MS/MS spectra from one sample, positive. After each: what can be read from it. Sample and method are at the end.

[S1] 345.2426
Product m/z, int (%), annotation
81.0700, 15, C6H9+
93.0699, 12, C7H9+
107.0856, 16, C8H11+
109.1012, 14, C8H13+
121.1012, 19, C9H13+
133.1012, 14, C10H13+
135.1167, 12, C10H15+
145.1013, 16, C11H13+
147.1169, 29, C11H15+
159.1170, 44, C12H15+
161.1326, 28, C12H17+
171.1169, 13, C13H15+
173.1325, 23, C13H17+
185.1324, 13, C14H17+
253.1950, 79, C19H25+ (C3H8O3 lost)
254.2002, 12, 
271.2054, 19, C19H27O+ (C3H6O2 lost)
281.2261, 21, C21H29+ (CH2O2 + H2O lost)
299.2363, 22, C21H31O+ (CH2O2 lost)
309.2212, 17, C22H29O+ (2 H2O lost)
327.2317, 100, C22H31O2+ (H2O lost)
345.2429, 15, C22H33O3+ precursor
ID: Level 3: related to the [M+H-H2O]+ ion of a known compound, CC1(C(=O)O)CCCC2(C)C1CCC13CC(CCC21)C1(CO)OC31, with +C2H4 (+28.0313 Da). Ion formula C22H33O3+. The scaffold is a hypothesis. RT 241 s.

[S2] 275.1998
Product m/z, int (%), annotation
56.9653, 6, 
81.0700, 23, C6H9+
93.0697, 6, C7H9+
95.0855, 100, C7H11+
105.0698, 6, C8H9+
107.0855, 35, C8H11+
109.1010, 30, C8H13+
119.0855, 11, C9H11+
121.1011, 77, C9H13+
133.0646, 5, C9H9O+
133.1013, 11, C10H13+
139.1119, 14, C9H15O+
147.0803, 36, C10H11O+
147.1171, 11, C11H15+
167.1066, 12, C10H15O2+
173.1325, 14, C13H17+
229.1592, 10, C16H21O+ (C2H6O lost)
229.1950, 46, C17H25+ (CH2O2 lost)
230.1977, 5, 
232.1221, 11, 
257.1907, 12, C18H25O+ (H2O lost)
275.2000, 29, C18H27O2+ precursor
ID: Composition C18H27O2+; not identified further. Estimated probability 0.99. RT 253 s.

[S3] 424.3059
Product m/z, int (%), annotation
81.0698, 19, C6H9+
93.0698, 17, C7H9+
95.0853, 26, C7H11+
107.0855, 18, C8H11+
109.1011, 16, C8H13+
121.1009, 18, C9H13+
131.0858, 14, C10H11+
145.1013, 16, C11H13+
159.1169, 16, C12H15+
171.1165, 15, C13H15+
211.1478, 18, C16H19+
225.1633, 15, C17H21+
335.2374, 22, C24H31O+ (H11NO4 lost)
351.2308, 27, 
352.2351, 15, 
353.2478, 85, C24H33O2+ (H9NO3 lost)
369.2439, 33, 
370.2457, 27, 
371.2582, 100, C24H35O3+ (2 H2O + NH3 lost)
372.2618, 12, 
387.2529, 16, 
389.2693, 37, C24H37O4+ (H2O + NH3 lost)
ID: C24H42NO5+; most likely C24H38O5 as [M+NH4]+. No structure assigned. Likely class: Steroids and steroid derivatives. Estimated probability 1.00. RT 244 s.
Candidates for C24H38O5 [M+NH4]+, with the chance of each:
3-Dehydrocholic acid, CC(CCC(=O)O)C1CCC2C3C(O)CC4CC(=O)CCC4(C)C3CC(O)C12C, p=30%
CC(CCC(=O)O)C1CCC2C3CCC4CC(O)CC(=O)C4(C)C3CC(O)C12C, p=4%
CC(CCC(=O)O)C1CC(O)C2=C3CCC4CC(O)CCC4(C)C3CC(O)C21C, p=3%
not listed, p=63%

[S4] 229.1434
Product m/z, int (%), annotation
67.0547, 8, C5H7+
69.0702, 5, C5H9+
81.0700, 24, C6H9+
91.0541, 11, C7H7+
93.0700, 5, C7H9+
95.0857, 5, C7H11+
97.0648, 7, C6H9O+
105.0699, 16, C8H9+
107.0854, 6, C8H11+
109.0648, 5, C7H9O+
119.0856, 18, C9H11+
121.1012, 13, C9H13+
123.1168, 23, C9H15+
133.1011, 7, C10H13+ (C2H8O4 lost)
147.1168, 100, C11H15+ (CH6O4 lost)
148.1201, 5, 
157.1013, 18, C12H13+ (H8O4 lost)
165.1275, 44, C11H17O+ (CH2O2 + H2O lost)
175.1118, 22, C12H15O+ (3 H2O lost)
193.1221, 7, C12H17O2+ (2 H2O lost)
229.1434, 90, C12H21O4+ precursor
ID: Lipid FA 12:2;O2 (C12H20O4, [M+H]+), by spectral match. RT 242 s.

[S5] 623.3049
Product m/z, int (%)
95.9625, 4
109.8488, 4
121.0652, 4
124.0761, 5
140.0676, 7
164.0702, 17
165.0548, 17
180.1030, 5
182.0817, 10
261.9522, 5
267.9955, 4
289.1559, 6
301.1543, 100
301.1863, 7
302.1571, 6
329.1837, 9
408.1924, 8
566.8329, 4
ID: No annotation. RT 248 s.

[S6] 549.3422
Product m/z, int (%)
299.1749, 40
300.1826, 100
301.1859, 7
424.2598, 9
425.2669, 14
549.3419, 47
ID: Unknown. RT 259 s.

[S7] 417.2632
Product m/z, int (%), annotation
93.0699, 12, C7H9+
95.0855, 15, C7H11+
107.0856, 39, C8H11+
109.1012, 15, C8H13+
121.1011, 14, C9H13+
123.0804, 15, C8H11O+
135.0804, 22, C9H11O+
145.1012, 12, C11H13+
151.0753, 18, C9H11O2+
173.0960, 13, C12H13O+
213.1268, 14, C15H17O+
227.1432, 19, C16H19O+
241.1223, 22, C16H17O2+
255.1377, 25, C17H19O2+
273.1481, 39, C17H21O3+
275.1634, 14, C17H23O3+
353.2478, 30, C24H33O2+ (CH2O2 + H2O lost)
363.2319, 45, C25H31O2+ (3 H2O lost)
381.2422, 100, C25H33O3+ (2 H2O lost)
382.2456, 13, 
399.2530, 95, C25H35O4+ (H2O lost)
417.2652, 47, C25H37O5+ precursor
ID: Composition C25H37O5+; not identified further. Estimated probability 1.00. RT 254 s.

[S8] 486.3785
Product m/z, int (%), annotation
81.0701, 11, C6H9+
95.0856, 6, C7H11+
107.0855, 8, C8H11+
109.1012, 19, C8H13+
121.1012, 7, C9H13+
145.1011, 9, C11H13+
147.1168, 7, C11H15+
159.1170, 11, C12H15+
171.1165, 6, C13H15+
251.1792, 6, C19H23+
253.1954, 14, C19H25+
271.2055, 9, 
361.2875, 7, 
379.2999, 62, 
380.3040, 5, 
397.3106, 84, C27H41O2+ (H11NO4 lost)
398.3137, 12, 
415.3209, 100, C27H43O3+ (H9NO3 lost)
416.3249, 12, 
433.3323, 10, C27H45O4+ (2 H2O + NH3 lost)
468.3110, 34, 
469.3131, 7, 
ID: C27H52NO6+; most likely C27H48O6 as [M+NH4]+. No structure assigned. Estimated probability 0.98. RT 242 s.

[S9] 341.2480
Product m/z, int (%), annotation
81.0700, 15, C6H9+
93.0700, 14, C7H9+
95.0855, 11, C7H11+
105.0699, 7, C8H9+
107.0855, 17, C8H11+
109.1013, 11, C8H13+
119.0858, 5, C9H11+
121.1013, 13, C9H13+
131.0858, 5, C10H11+
133.1008, 11, C10H13+
145.1014, 17, C11H13+
147.1167, 12, C11H15+
159.1168, 20, C12H15+
161.1328, 10, C12H17+
173.1330, 9, C13H17+
175.1487, 5, C13H19+
185.1324, 7, C14H17+
199.1475, 13, C15H19+
259.1689, 6, C17H23O2+ (C6H10 lost)
281.2261, 17, C21H29+ (C2H4O2 lost)
323.2360, 13, C23H31O+ (H2O lost)
341.2478, 100, C23H33O2+ precursor
ID: Composition C23H33O2+; not identified further. Estimated probability 1.00. RT 251 s.

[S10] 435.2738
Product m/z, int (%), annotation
81.0700, 15, C6H9+
85.0649, 19, 
95.0857, 22, C7H11+
105.0696, 17, C8H9+
107.0855, 29, C8H11+
133.1011, 18, C10H13+
145.1006, 17, C11H13+
157.1013, 19, C12H13+
159.1167, 16, C12H15+
171.1170, 13, C13H15+
175.1121, 13, C12H15O+
185.1319, 15, C14H17+
197.1322, 18, C15H17+
211.1479, 18, C16H19+
213.1640, 13, 
339.2314, 14, C23H31O2+ (C2H8O4 lost)
353.2481, 38, C24H33O2+ (CH6O4 lost)
363.2319, 36, C25H31O2+ (H8O4 lost)
381.2425, 66, C25H33O3+ (3 H2O lost)
399.2523, 100, C25H35O4+ (2 H2O lost)
400.2546, 15, 
417.2647, 53, C25H37O5+ (H2O lost)
ID: Level 3: related to the [M+H]+ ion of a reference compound, CC(CCC(=O)O)C1CCC2C3C(=O)C(O)C4CC(O)CCC4(C)C3CCC12C, with +CO (+27.9949 Da). That gives C25H38O6 ([M+H]+). The link is tentative. RT 253 s.

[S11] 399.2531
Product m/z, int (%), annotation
81.0701, 4, C6H9+
93.0700, 4, C7H9+
95.0856, 4, C7H11+
101.0598, 5, C5H9O2+
107.0855, 16, C8H11+
135.0803, 6, C9H11O+
145.1012, 9, C11H13+
173.0965, 6, C12H13O+
209.1329, 4, C16H17+
211.1481, 4, C16H19+
223.1120, 5, C16H15O+
227.1431, 12, C16H19O+
229.1582, 5, C16H21O+
241.1219, 7, C16H17O2+
255.1378, 14, C17H19O2+
273.1481, 44, C17H21O3+
299.1991, 6, 
353.2480, 17, C24H33O2+ (CH2O2 lost)
363.2321, 21, C25H31O2+ (2 H2O lost)
381.2426, 46, C25H33O3+ (H2O lost)
382.2452, 6, 
399.2534, 100, C25H35O4+ precursor
ID: Composition C25H35O4+; not identified further. Estimated probability 1.00. RT 252 s.

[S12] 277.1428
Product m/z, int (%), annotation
93.0699, 11, C7H9+
139.0754, 9, C8H11O2+
151.0755, 11, C9H11O2+
165.0911, 30, C10H13O2+
175.0753, 6, C11H11O2+
177.0912, 6, C11H13O2+
185.1326, 6, C14H17+ (C2H4O4 lost)
189.0911, 27, C12H13O2+ (C4H8O2 lost)
189.1273, 12, C13H17O+ (C3H4O3 lost)
203.1068, 17, C13H15O2+ (C3H6O2 lost)
203.1431, 7, C14H19O+ (C2H2O3 lost)
213.1276, 13, C15H17O+ (CH2O2 + H2O lost)
215.1068, 25, C14H15O2+ (C2H6O2 lost)
216.1138, 6, 
217.1225, 22, C14H17O2+ (C2H4O2 lost)
226.0991, 10, 
231.1381, 100, C15H19O2+ (CH2O2 lost)
232.1413, 7, 
241.1224, 37, C16H17O2+ (2 H2O lost)
259.1327, 69, C16H19O3+ (H2O lost)
260.1363, 6, 
277.1433, 24, C16H21O4+ precursor
ID: C16H21O4+; most likely C16H20O4 as [M+H]+. No structure assigned. Estimated probability 0.85. RT 247 s.
Candidates, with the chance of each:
CC1=C(C)C(=O)C(CCC2(C)CCC(=O)O2)=C(C)C1=O as [M+H]+, p=21%
CC(=CCC1=C(C)C(=O)C(C)=C(C)C1=O)CCC(=O)O as [M+H]+, p=16%
Tocopheronic acid, CC1=C(C)C(=O)C(CCC(C)(O)CCC(=O)O)=C(C)C1=O as [M+H-H2O]+, p=7%
not listed, p=56%

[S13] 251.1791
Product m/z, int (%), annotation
167.0856, 22, C13H11+ (C6H12 lost)
181.1012, 6, C14H13+ (C5H10 lost)
208.1248, 9, C16H16+•
209.1326, 74, C16H17+ (C3H6 lost)
210.1359, 6, 
251.1794, 100, C19H23+ precursor
ID: Composition C19H23+; not identified further. Estimated probability 1.00. RT 245 s.

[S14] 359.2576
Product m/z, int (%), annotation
81.0700, 21, C6H9+
93.0699, 23, C7H9+
105.0698, 16, C8H9+
107.0854, 30, C8H11+
119.0855, 22, C9H11+
121.1012, 19, C9H13+
133.1010, 24, C10H13+
135.1165, 17, C10H15+
145.1010, 20, C11H13+
147.1169, 33, C11H15+
159.1169, 23, C12H15+
161.1325, 23, C12H17+
171.1168, 21, C13H15+
173.1325, 16, C13H17+
185.1319, 18, C14H17+
187.1481, 19, C14H19+
213.1646, 20, C16H21+
233.1537, 18, C15H21O2+
247.1694, 34, C16H23O2+
323.2354, 16, 
341.2480, 100, C23H33O2+ (H2O lost)
359.2582, 58, C23H35O3+ precursor
ID: Composition C23H35O3+; not identified further. Estimated probability 1.00. RT 244 s.

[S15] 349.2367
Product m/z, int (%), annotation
85.0649, 51, C5H9O+
95.0856, 33, C7H11+
107.0854, 35, C8H11+
121.0646, 27, C8H9O+
133.1011, 27, C10H13+
145.1008, 28, C11H13+
147.1169, 43, C11H15+
159.1171, 30, C12H15+
171.1167, 31, C13H15+
173.1326, 30, C13H17+
225.1640, 26, 
253.1951, 44, C19H25+ (C2H8O4 lost)
257.1899, 35, C18H25O+ (C3H8O3 lost)
269.1894, 29, C19H25O+ (C2H8O3 lost)
271.2054, 35, C19H27O+ (C2H6O3 lost)
285.1845, 31, C19H25O2+ (C2H8O2 lost)
287.2009, 32, C19H27O2+ (C2H6O2 lost)
289.2159, 35, C19H29O2+ (C2H4O2 lost)
295.2051, 67, C21H27O+ (3 H2O lost)
303.1951, 30, C19H27O3+ (C2H6O lost)
313.2156, 100, C21H29O2+ (2 H2O lost)
331.2263, 85, C21H31O3+ (H2O lost)
ID: C21H33O4+; most likely C21H32O4 as [M+H]+. No structure assigned. Likely class: Steroids and steroid derivatives. Estimated probability 0.91. RT 254 s.
Candidates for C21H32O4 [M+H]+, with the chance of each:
CC(=O)C1(O)CCC2C3CCC4CC(O)CCC4(C)C3C(=O)CC21C, p=35%
CC(=O)C1CCC2C3CCC4CC(O)C(O)CC4(C)C3C(=O)CC12C, p=9%
Alfadolone, CC12CC(=O)C3C(CCC4CC(O)CCC43C)C1CCC2C(=O)CO, p=8%
CC(=O)C1CCC2C3CCC4CC(=O)C(O)(O)CC4(C)C3CCC12C, p=4%
CC(=O)C1CCC2C3CCC4CC5(O)CCC4(C)C3(O5)C(O)CC12C, p=3%
not listed, p=41%

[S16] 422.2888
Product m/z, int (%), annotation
81.0702, 12, C6H9+
93.0699, 9, C7H9+
95.0855, 12, C7H11+
107.0856, 10, C8H11+
109.1012, 15, C8H13+
155.0853, 28, C12H11+
157.1012, 80, C12H13+
159.1169, 17, C12H15+
181.1221, 13, C11H17O2+
183.1167, 9, C14H15+
185.1320, 10, C14H17+
197.1322, 20, C15H17+
229.1423, 13, 
251.1802, 10, 
333.2207, 13, C24H29O+ (H11NO4 lost)
351.2322, 54, C24H31O2+ (H9NO3 lost)
357.2422, 20, C23H33O3+ (CH7NO2 lost)
358.2465, 15, 
369.2425, 100, C24H33O3+ (2 H2O + NH3 lost)
370.2463, 9, 
387.2534, 46, C24H35O4+ (H2O + NH3 lost)
405.2650, 13, C24H37O5+ (NH3 lost)
ID: C24H40NO5+; most likely C24H36O5 as [M+NH4]+. No structure assigned. Likely class: Steroids and steroid derivatives. Estimated probability 0.98. RT 255 s.

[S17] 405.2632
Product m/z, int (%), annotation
81.0701, 16, C6H9+
93.0699, 15, C7H9+
95.0856, 22, C7H11+
107.0855, 17, C8H11+
119.0854, 15, C9H11+
121.1012, 16, C9H13+
123.0803, 16, C8H11O+
133.1010, 15, C10H13+
145.1010, 20, C11H13+
147.1169, 16, C11H15+
157.1016, 20, C12H13+
159.1171, 14, C12H15+
175.1117, 18, C12H15O+
209.1329, 34, C16H17+
227.1433, 25, C16H19O+
245.1529, 15, C16H21O2+
315.2102, 17, C24H27+ (H10O5 lost)
333.2210, 61, C24H29O+ (H8O4 lost)
351.2320, 100, C24H31O2+ (3 H2O lost)
369.2426, 95, C24H33O3+ (2 H2O lost)
387.2535, 90, C24H35O4+ (H2O lost)
405.2656, 45, C24H37O5+ precursor
ID: C24H37O5+; most likely C24H36O5 as [M+H]+. No structure assigned. Estimated probability 0.84. RT 244 s.
Candidates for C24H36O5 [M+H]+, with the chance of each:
12alpha-hydroxy-3,7-diketocholanic acid, CC(CCC(=O)O)C1CCC2C3C(=O)CC4CC(=O)CCC4(C)C3CC(O)C12C, p=15%
3alpha,12alpha-Dihydroxy-6-oxo-5beta-chol-7-en-24-oic Acid, CC(CCC(=O)O)C1CCC2C3=CC(=O)C4CC(O)CCC4(C)C3CC(O)C21C, p=9%
6,7-diketolithocholic acid, CC(CCC(=O)O)C1CCC2C3C(=O)C(=O)C4CC(O)CCC4(C)C3CCC12C, p=4%
3alpha-Hydroxy-1,7-dioxo-5beta-cholan-24-oic Acid, CC(CCC(=O)O)C1CCC2C3C(=O)CC4CC(O)CC(=O)C4(C)C3CCC12C, p=4%
2beta,3beta-Dihydroxy-6-oxo-5alpha-chol-7-en-24-oic acid, CC(CCC(=O)O)C1CCC2C3=CC(=O)C4CC(O)C(O)CC4(C)C3CCC21C, p=3%
not listed, p=65%

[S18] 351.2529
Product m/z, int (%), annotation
81.0700, 27, C6H9+
93.0699, 27, C7H9+
95.0855, 30, C7H11+
105.0699, 23, C8H9+
107.0855, 40, C8H11+
109.1012, 25, C8H13+
119.0856, 23, C9H11+
121.1011, 35, C9H13+
133.1012, 35, C10H13+
135.1168, 29, C10H15+
145.1012, 30, C11H13+
147.1168, 54, C11H15+
149.1325, 19, C11H17+
151.1118, 24, C10H15O+
159.1169, 34, C12H15+
161.1326, 19, C12H17+
175.1118, 19, C12H15O+
279.2103, 41, 
297.2207, 86, C21H29O+ (3 H2O lost)
315.2316, 100, C21H31O2+ (2 H2O lost)
333.2420, 61, C21H33O3+ (H2O lost)
351.2536, 51, C21H35O4+ precursor
ID: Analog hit: aphidicolin | CC1(CO)C(O)CCC2(C)C1CCC1CC3CC12CCC3(O)CO | [M+H-H2O]+ | delta +30.0106 | +CH2O. Ion formula C21H35O4+. The link is tentative. RT 242 s.

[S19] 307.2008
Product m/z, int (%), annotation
122.0964, 34, C8H12N+
126.0913, 7, C7H12NO+
164.1071, 10, C10H14NO+
182.1176, 100, C10H16NO2+
183.1211, 4, 
247.1804, 19, C15H23N2O+ (C2H4O2 lost)
307.2011, 11, C17H27N2O3+ precursor
ID: Tentative composition C17H27N2O3+. Estimated probability 0.51. RT 246 s.

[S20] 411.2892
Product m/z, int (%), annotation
81.0701, 28, C6H9+
93.0699, 15, C7H9+
95.0856, 23, C7H11+
101.0596, 12, C5H9O2+
107.0853, 12, C8H11+
109.1014, 19, C8H13+
113.0961, 11, C7H13O+
131.0855, 17, C10H11+
133.1011, 11, C10H13+
143.0855, 11, C11H11+
145.1014, 15, C11H13+
147.1169, 14, C11H15+
157.1012, 83, C12H13+
159.1171, 24, C12H15+
171.1165, 12, C13H15+
183.1166, 14, C14H15+
197.1321, 13, C15H17+
252.1874, 12, C19H24+•
253.1938, 11, 
365.2830, 17, C26H37O+ (CH2O2 lost)
371.1826, 15, 
411.2889, 100, C27H39O3+ precursor
ID: Composition C27H39O3+; not identified further. Estimated probability 1.00. RT 243 s.

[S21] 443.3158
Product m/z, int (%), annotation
81.0700, 58, C6H9+
95.0856, 65, C7H11+
105.0700, 39, C8H9+
107.0855, 53, C8H11+
109.1015, 69, C8H13+
121.1012, 43, C9H13+
133.1010, 46, C10H13+
135.1168, 38, C10H15+
145.1011, 52, C11H13+
147.1170, 57, C11H15+
159.1167, 66, C12H15+
165.1277, 39, C11H17O+
171.1167, 37, C13H15+
211.1474, 35, C16H19+
353.2480, 52, C24H33O2+ (C4H10O2 lost)
354.2515, 41, 
371.2578, 96, C24H35O3+ (C4H8O lost)
372.2599, 64, 
389.2690, 100, C24H37O4+ (C4H6 lost)
390.2725, 51, 
425.3098, 73, 
443.3157, 50, C28H43O4+ precursor
ID: Composition C28H43O4+; not identified further. Likely class: Steroids and steroid derivatives. Estimated probability 0.99. RT 256 s.

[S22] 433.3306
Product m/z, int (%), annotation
81.0701, 46, C6H9+
93.0700, 18, C7H9+
95.0856, 34, C7H11+
105.0700, 21, C8H9+
107.0856, 44, C8H11+
109.1012, 70, C8H13+
119.0855, 17, C9H11+
121.1013, 21, C9H13+
133.1012, 22, C10H13+
135.1162, 18, C10H15+
145.1013, 40, C11H13+
147.1168, 31, C11H15+
157.1013, 26, C12H13+
159.1171, 40, C12H15+
171.1172, 22, C13H15+
173.1323, 22, C13H17+
197.1336, 24, 
199.1485, 18, C15H19+
253.1951, 34, 
379.2997, 74, C27H39O+ (3 H2O lost)
397.3110, 100, C27H41O2+ (2 H2O lost)
415.3235, 67, 
ID: Composition C27H45O4+; not identified further. Estimated probability 1.00. RT 240 s.

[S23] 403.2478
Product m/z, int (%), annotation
95.0856, 4, C7H11+
107.0858, 6, C8H11+
109.1011, 4, C8H13+
121.1013, 4, C9H13+
133.1016, 5, C10H13+
135.0804, 5, C9H11O+
145.1015, 5, C11H13+
147.1169, 4, C11H15+
159.1169, 4, C12H15+
173.0961, 4, C12H13O+
213.1278, 4, C15H17O+
241.1222, 5, C16H17O2+
255.1383, 4, C17H19O2+
273.1484, 8, C17H21O3+
331.2047, 4, C24H27O+ (H8O4 lost)
339.2323, 7, C23H31O2+ (CH2O2 + H2O lost)
349.2170, 15, C24H29O2+ (3 H2O lost)
367.2269, 39, C24H31O3+ (2 H2O lost)
368.2310, 5, 
385.2366, 32, C24H33O4+ (H2O lost)
386.2421, 4, 
403.2484, 100, C24H35O5+ precursor
ID: Composition C24H35O5+; not identified further. Estimated probability 1.00. RT 260 s.

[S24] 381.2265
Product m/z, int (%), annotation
81.0701, 16, C6H9+
93.0699, 8, C7H9+
95.0855, 16, C7H11+
103.0389, 15, C4H7O3+
105.0700, 15, C8H9+
107.0857, 23, C8H11+
109.1009, 14, C8H13+
121.1013, 24, C9H13+
131.0853, 47, C10H11+
133.1010, 14, C10H13+
145.1013, 20, C11H13+
147.1169, 23, C11H15+
157.1017, 13, C12H13+
171.1166, 31, C13H15+
175.1120, 15, C12H15O+
197.1325, 23, C15H17+
217.1220, 8, C14H17O2+
253.1943, 52, C19H25+
299.1999, 100, C20H27O2+ (CH6O4 lost)
345.2066, 82, C21H29O4+ (2 H2O lost)
363.2181, 19, C21H31O5+ (H2O lost)
381.2306, 23, C21H33O6+ precursor
ID: Tentative composition C21H33O6+. Estimated probability 0.78. RT 249 s.

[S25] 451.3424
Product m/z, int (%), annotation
69.0702, 18, C5H9+
81.0700, 29, C6H9+
93.0698, 16, C7H9+
95.0856, 27, C7H11+
105.0696, 17, C8H9+
107.0856, 27, C8H11+
109.1011, 65, C8H13+
121.1010, 20, C9H13+
133.1012, 18, C10H13+
147.1170, 38, C11H15+
157.1010, 18, C12H13+
159.1171, 26, C12H15+
161.1326, 16, C12H17+
165.1279, 27, C11H17O+
171.1167, 20, C13H15+
173.1320, 16, C13H17+
197.1324, 16, C15H17+
211.1486, 19, C16H19+
253.1961, 21, 
379.2998, 69, C27H39O+ (H8O4 lost)
397.3110, 100, C27H41O2+ (3 H2O lost)
415.3218, 77, C27H43O3+ (2 H2O lost)
ID: C27H47O5+; most likely C27H46O5 as [M+H]+. No structure assigned. Estimated probability 0.71. RT 241 s.

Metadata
Source: Rattus norvegicus
Instrument: maXis
Study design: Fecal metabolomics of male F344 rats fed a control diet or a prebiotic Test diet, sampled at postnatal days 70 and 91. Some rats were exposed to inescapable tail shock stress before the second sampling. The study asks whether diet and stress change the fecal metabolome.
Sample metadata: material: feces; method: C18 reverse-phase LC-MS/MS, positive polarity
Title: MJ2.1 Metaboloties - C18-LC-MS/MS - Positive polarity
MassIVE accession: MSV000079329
